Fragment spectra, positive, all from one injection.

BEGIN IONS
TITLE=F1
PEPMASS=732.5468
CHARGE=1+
56.0293 30
57.0340 133 C3H5O+
59.0497 999 C3H7O+
99.0806 41 C6H11O+
111.0855 35
115.0757 48 C6H11O2+
117.0911 318 C6H13O2+
175.1331 101 C9H19O3+
176.1306 34
233.1758 35
END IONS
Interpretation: PPG (12), CC(O)COC(C)COC(C)COC(C)COC(C)COC(C)COC(C)COC(C)COC(C)COC(C)COC(C)COC(C)CO; C36H74O13, [M+NH4]+. No standard was run. Class: Organooxygen compounds. RT = 353 s.
Possible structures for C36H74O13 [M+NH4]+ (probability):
- PPG (12), CC(O)COC(C)COC(C)COC(C)COC(C)COC(C)COC(C)COC(C)COC(C)COC(C)COC(C)COC(C)CO, p=0.95
- something else, p=0.05

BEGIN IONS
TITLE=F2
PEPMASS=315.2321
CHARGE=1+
65.9254 12
67.0547 23 C5H7+
81.0701 157 C6H9+
91.0545 13 C7H7+
93.0698 28 C7H9+
95.0860 17 C7H11+
105.0699 25 C8H9+
107.0490 30 C7H7O+
107.0854 39 C8H11+
119.0856 16 C9H11+ loss of C12H20O2
121.0648 12 C8H9O+ loss of C13H22O
131.0860 17 C10H11+ loss of C11H20O2
133.1011 21 C10H13+ loss of C11H18O2
135.1171 96 C10H15+ loss of C11H16O2
145.1022 15 C11H13+ loss of C10H18O2
157.1013 46 C12H13+ loss of C9H18O2
159.1158 15
163.0357 13
182.1180 26
253.1941 19
276.2148 13
315.2320 999 C21H31O2+ (precursor)
END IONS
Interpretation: Composition C21H31O2+; not identified further. RT = 354 s.
Possible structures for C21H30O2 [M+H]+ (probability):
- CC(=O)C1(O)CCC2C3CC=C4C=CCCC4(C)C3CCC21C, p=0.18
- C=CC1CCC2C3C(=O)C=C4CC(O)CCC4(C)C3CCC12C (in silico), p=0.06
- 17-alpha-Pregn-5-en-20-yne-3-beta,17-beta-diol, C#CC1(O)CCC2C3CC=C4CC(O)CCC4(C)C3CCC21C, p=0.04
- something else, p=0.72

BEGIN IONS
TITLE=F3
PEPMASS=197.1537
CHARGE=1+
57.0704 634 C4H9+ loss of C8H12O2
69.0706 51 C5H9+ loss of C7H12O2
81.0336 91 C5H5O+ loss of C7H16O
83.0492 52 C5H7O+ loss of C7H14O
95.0856 76 C7H11+ loss of C5H10O2
99.0802 77 C6H11O+ loss of C6H10O
113.0600 53 C6H9O2+ loss of C6H12
113.9636 154
123.0806 51 C8H11O+ loss of C4H10O
127.0757 67 C7H11O2+ loss of C5H10
131.9744 105
132.9761 61
141.0911 999 C8H13O2+ loss of C4H8
155.0856 80
179.1044 59
197.1539 999 C12H21O2+ (precursor)
END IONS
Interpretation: C12H21O2+; most likely C12H20O2 as [M+H]+. No structure assigned. RT = 347 s.
Possible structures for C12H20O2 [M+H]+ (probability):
- 2-tert-butyl-5,5-dimethylcyclohexane-1,3-dione, CC1(C)CC(=O)C(C(C)(C)C)C(=O)C1, p=0.44
- 5,5-dimethyl-3-(2-methylpropoxy)cyclohex-2-en-1-one, CC(C)COC1=CC(=O)CC(C)(C)C1, p=0.06
- something else, p=0.50

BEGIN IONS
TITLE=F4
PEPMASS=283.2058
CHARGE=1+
57.9271 31
68.9553 34
69.0704 44 C5H9+
81.0703 39 C6H9+
82.0242 34
104.9266 35
117.0691 40 C9H9+ loss of C11H18O
141.0693 53 C11H9+ loss of C9H18O
155.0856 54 C12H11+ loss of C8H16O
159.0812 42 C11H11O+ loss of C9H16
169.1011 45 C13H13+ loss of C7H14O
181.1015 69 C14H13+ loss of C6H14O
183.1169 59 C14H15+ loss of C6H12O
185.0958 49 C13H13O+ loss of C7H14
185.1341 47
195.1173 133 C15H15+ loss of C5H12O
199.1112 39 C14H15O+ loss of C6H12
199.1477 100 C15H19+ loss of C5H8O
223.1479 103 C17H19+ loss of C3H8O
239.1795 91 C18H23+ loss of C2H4O
255.2117 87 C19H27+ loss of CO
265.1953 328 C20H25+ loss of H2O
283.2054 999 C20H27O+ (precursor)
END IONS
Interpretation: Composition C20H27O+; not identified further. RT = 363 s

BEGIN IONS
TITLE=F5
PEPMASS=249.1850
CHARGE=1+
55.0547 135 C4H7+ loss of C12H18O2
67.0546 131 C5H7+ loss of C11H18O2
69.0702 113 C5H9+ loss of C11H16O2
71.0495 204 C4H7O+ loss of C12H18O
79.0545 423 C6H7+ loss of C10H18O2
81.0701 242 C6H9+ loss of C10H16O2
83.0856 76 C6H11+ loss of C10H14O2
91.0544 164 C7H7+ loss of C9H18O2
93.0700 542 C7H9+ loss of C9H16O2
95.0855 228 C7H11+ loss of C9H14O2
97.0648 40 C6H9O+ loss of C10H16O
105.0698 146 C8H9+ loss of C8H16O2
107.0856 605 C8H11+ loss of C8H14O2
109.1011 96 C8H13+ loss of C8H12O2
119.0857 132 C9H11+ loss of C7H14O2
121.1013 441 C9H13+ loss of C7H12O2
123.0805 179 C8H11O+ loss of C8H14O
133.1013 227 C10H13+ loss of C6H12O2
135.1169 249 C10H15+ loss of C6H10O2
137.0963 77 C9H13O+ loss of C7H12O
139.0754 50 C8H11O2+ loss of C8H14
145.1008 41 C11H13+ loss of C5H12O2
147.1169 174 C11H15+ loss of C5H10O2
149.0964 42 C10H13O+ loss of C6H12O
149.1322 65 C11H17+ loss of C5H8O2
161.0962 56 C11H13O+ loss of C5H12O
161.1322 64 C12H17+ loss of C4H8O2
163.1115 48 C11H15O+ loss of C5H10O
171.1167 57 C13H15+ loss of C3H10O2
179.1436 165 C12H19O+ loss of C4H6O
185.0488 47
189.1636 78 C14H21+ loss of C2H4O2
197.0125 85
213.1626 54
231.1747 108 C16H23O+ loss of H2O
249.1850 999 C16H25O2+ (precursor)
END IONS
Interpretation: Composition C16H25O2+; not identified further. RT = 348 s

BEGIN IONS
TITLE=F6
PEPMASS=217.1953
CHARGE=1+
50.9761 18
52.0000 21
55.0548 27 C4H7+ loss of C12H18
57.0704 28 C4H9+ loss of C12H16
67.0546 57 C5H7+ loss of C11H18
67.9896 19
69.0702 34 C5H9+ loss of C11H16
79.0544 46 C6H7+ loss of C10H18
81.0702 117 C6H9+ loss of C10H16
91.0542 68 C7H7+ loss of C9H18
91.8998 22
93.0699 89 C7H9+ loss of C9H16
95.0856 169 C7H11+ loss of C9H14
105.0701 142 C8H9+ loss of C8H16
107.0853 57 C8H11+ loss of C8H14
109.1010 74 C8H13+ loss of C8H12
117.0700 34 C9H9+ loss of C7H16
119.0855 231 C9H11+ loss of C7H14
121.1012 162 C9H13+ loss of C7H12
123.1166 48 C9H15+ loss of C7H10
129.0704 30
131.0653 26
133.1013 340 C10H13+ loss of C6H12
135.1169 144 C10H15+ loss of C6H10
147.0799 32
147.1165 261 C11H15+ loss of C5H10
149.1314 28
161.1324 261 C12H17+ loss of C4H8
175.1481 131 C13H19+ loss of C3H6
181.0994 24
189.1639 59 C14H21+ loss of C2H4
217.1951 999 C16H25+ (precursor)
END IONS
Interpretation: Composition C16H25+; not identified further. RT = 357 s

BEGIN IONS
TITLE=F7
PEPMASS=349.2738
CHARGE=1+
67.0545 21
69.0703 36
79.0546 32
81.0703 46 C6H9+
93.0699 36
95.0855 67 C7H11+
107.0855 57 C8H11+
109.1014 33
119.0853 51 C9H11+
121.1013 71 C9H13+
123.0801 31
133.1014 48 C10H13+
135.1172 37
137.1329 26
138.9338 22
145.1010 41 C11H13+
147.1166 33
161.1325 42 C12H17+ loss of C10H20O3
163.1486 40
165.1282 41 C11H17O+ loss of C11H20O2
175.1477 41 C13H19+ loss of C9H18O3
179.1434 22
191.1430 56 C13H19O+ loss of C9H18O2
285.2601 27
303.2683 306 C21H35O+ loss of CH2O2
331.2632 999 C22H35O2+ loss of H2O
349.2707 38 C22H37O3+ (precursor)
END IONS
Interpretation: Composition C22H37O3+; not identified further. RT = 359 s.
Possible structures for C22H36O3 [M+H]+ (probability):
- CC=Cc1oc(CCCCCCCCCCCCC(=O)O)c(C)c1C (in silico), p=0.06
- CCCC=Cc1oc(CCCCCCCCCCC(=O)O)c(C)c1C, p=0.06
- something else, p=0.88

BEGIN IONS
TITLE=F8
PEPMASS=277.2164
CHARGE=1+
55.0547 80 C4H7+
57.0703 66 C4H9+
67.0547 188 C5H7+
69.0702 146 C5H9+
79.0545 442 C6H7+ loss of C12H22O2
81.0701 349 C6H9+ loss of C12H20O2
83.0857 76 C6H11+ loss of C12H18O2
91.0542 101 C7H7+ loss of C11H22O2
93.0700 825 C7H9+ loss of C11H20O2
95.0856 302 C7H11+ loss of C11H18O2
105.0697 97 C8H9+ loss of C10H20O2
107.0856 565 C8H11+ loss of C10H18O2
109.1014 145 C8H13+ loss of C10H16O2
119.0855 80 C9H11+ loss of C9H18O2
121.1012 625 C9H13+ loss of C9H16O2
123.1166 46 C9H15+ loss of C9H14O2
133.1013 175 C10H13+ loss of C8H16O2
135.1169 690 C10H15+ loss of C8H14O2
137.0598 270 C8H9O2+ loss of C10H20
145.1014 42 C11H13+ loss of C7H16O2
147.0441 79
147.1170 117 C11H15+ loss of C7H14O2
149.1326 378 C11H17+ loss of C7H12O2
159.1168 64 C12H15+ loss of C6H14O2
161.1326 71 C12H17+ loss of C6H12O2
163.1481 126 C12H19+ loss of C6H10O2
165.0548 59
171.1172 46
175.1123 56 C12H15O+ loss of C6H14O
185.1318 43
195.1367 48
207.1376 50 C13H19O2+ loss of C5H10
221.1529 60 C14H21O2+ loss of C4H8
231.1750 48 C16H23O+ loss of C2H6O
259.2053 69 C18H27O+ loss of H2O
277.2161 999 C18H29O2+ (precursor)
END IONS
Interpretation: Composition C18H29O2+; not identified further. RT = 360 s

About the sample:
Source given for the study: environmental samples
Instrument: Q Exactive
Study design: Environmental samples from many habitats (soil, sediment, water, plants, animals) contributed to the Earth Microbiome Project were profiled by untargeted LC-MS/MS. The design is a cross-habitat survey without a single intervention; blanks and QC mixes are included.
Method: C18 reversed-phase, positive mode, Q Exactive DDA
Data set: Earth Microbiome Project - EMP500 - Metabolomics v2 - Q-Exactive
